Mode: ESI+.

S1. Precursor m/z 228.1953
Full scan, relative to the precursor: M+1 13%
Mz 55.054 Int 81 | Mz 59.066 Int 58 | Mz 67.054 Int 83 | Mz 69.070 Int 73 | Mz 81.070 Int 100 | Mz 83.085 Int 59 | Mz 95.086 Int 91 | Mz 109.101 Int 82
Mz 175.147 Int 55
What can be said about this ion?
Ion formula C13H26NO2+; adduct and structure open. Estimated probability 1.00. RT = 181 s Energy setting: 50.
Peak formulas, by exact mass: m/z 109.101 C8H13+; m/z 95.086 C7H11+; m/z 83.085 C6H11+; m/z 81.070 C6H9+; m/z 69.070 C5H9+; m/z 67.054 C5H7+; m/z 55.054 C4H7+

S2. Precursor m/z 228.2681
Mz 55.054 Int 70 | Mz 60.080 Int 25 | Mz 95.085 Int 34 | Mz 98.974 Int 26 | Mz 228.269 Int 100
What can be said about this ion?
Ion formula C15H34N+; adduct and structure open. Likely class: Organonitrogen compounds. Estimated probability 1.00. RT = 180 s Energy setting: 50.
Peak formulas, by exact mass: m/z 228.269 precursor; m/z 60.080 C3H10N+; m/z 55.054 C4H7+

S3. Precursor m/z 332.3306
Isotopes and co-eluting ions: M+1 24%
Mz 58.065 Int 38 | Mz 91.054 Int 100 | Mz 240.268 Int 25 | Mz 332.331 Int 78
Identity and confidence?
[M]+ of C23H42N: Benzyl-dimethyl-tetradecylammonium, CCCCCCCCCCCCCC[N+](C)(C)Cc1ccccc1, or an isomer much like it. Likely class: Benzene and substituted derivatives. Estimated probability 0.97. RT = 182 s Energy setting: 50.
Ranked candidates for C23H42N [M]+: Benzyl-dimethyl-tetradecylammonium, CCCCCCCCCCCCCC[N+](C)(C)Cc1ccccc1 (0.97); none of these (0.03)
Peak formulas, by exact mass: m/z 332.331 precursor; m/z 240.268 C16H34N+ (loss of C7H8); m/z 91.054 C7H7+; m/z 58.065 C3H8N+

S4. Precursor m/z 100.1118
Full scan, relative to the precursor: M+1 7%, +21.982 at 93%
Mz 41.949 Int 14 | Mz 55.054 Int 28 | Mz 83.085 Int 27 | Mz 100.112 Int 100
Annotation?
Ion formula C6H14N+; adduct and structure open. Estimated probability 1.00. RT = 181 s Energy setting: 50.
Peak formulas, by exact mass: m/z 100.112 precursor; m/z 83.085 C6H11+ (loss of NH3); m/z 55.054 C4H7+ (loss of C2H7N)

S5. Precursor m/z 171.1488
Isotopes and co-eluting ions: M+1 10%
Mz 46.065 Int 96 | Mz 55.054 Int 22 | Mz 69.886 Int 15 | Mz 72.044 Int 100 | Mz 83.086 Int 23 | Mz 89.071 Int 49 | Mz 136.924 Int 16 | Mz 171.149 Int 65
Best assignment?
3-Cyclohexyl-1,1-dimethylurea, CN(C)C(=O)NC1CCCCC1; C9H18N2O, [M+H]+. No standard was run. Likely class: Organic carbonic acids and derivatives. Estimated probability 0.92. RT = 179 s Energy setting: 50.
Ranked candidates for C9H18N2O [M+H]+: 3-Cyclohexyl-1,1-dimethylurea, CN(C)C(=O)NC1CCCCC1 (0.92); none of these (0.08)
Peak formulas, by exact mass: m/z 171.149 precursor; m/z 89.071 C3H9N2O+ (loss of C6H10); m/z 83.086 C6H11+ (loss of C3H8N2O); m/z 72.044 C3H6NO+ (loss of C6H13N); m/z 55.054 C4H7+; m/z 46.065 C2H8N+

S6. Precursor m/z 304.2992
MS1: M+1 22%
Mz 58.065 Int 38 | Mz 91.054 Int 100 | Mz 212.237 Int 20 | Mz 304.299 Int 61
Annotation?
Ion formula C21H38N+; adduct and structure open. Likely class: Benzene and substituted derivatives. Estimated probability 1.00. RT = 183 s Energy setting: 50.
Peak formulas, by exact mass: m/z 304.299 precursor; m/z 212.237 C14H30N+ (loss of C7H8); m/z 91.054 C7H7+; m/z 58.065 C3H8N+

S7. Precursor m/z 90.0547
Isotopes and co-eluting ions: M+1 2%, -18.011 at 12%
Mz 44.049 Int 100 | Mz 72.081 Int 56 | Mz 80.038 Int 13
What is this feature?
Ion formula C3H8NO2+; adduct and structure open. Estimated probability 1.00. RT = 182 s Energy setting: 50.
Peak formulas, by exact mass: m/z 44.049 C2H6N+ (loss of CH2O2)

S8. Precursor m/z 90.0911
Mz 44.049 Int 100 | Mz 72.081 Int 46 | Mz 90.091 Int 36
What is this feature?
Ion C4H12NO+, likely [M+H]+ of C4H11NO; structure open. Likely class: Organonitrogen compounds. Estimated probability 0.99. RT = 179 s Energy setting: 50.
Ranked candidates for C4H11NO [M+H]+: 2-(ethylamino)ethanol, CCNCCO (0.27); Dimethylethanolamine, CN(C)CCO (0.25); 3-(methylamino)propan-1-ol, CNCCCO (0.05); none of these (0.43)
Peak formulas, by exact mass: m/z 90.091 precursor; m/z 72.081 C4H10N+ (loss of H2O); m/z 44.049 C2H6N+ (loss of C2H6O)

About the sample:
Instrument: Thermo Orbitrap Exploris 240
Run type: blank
Title: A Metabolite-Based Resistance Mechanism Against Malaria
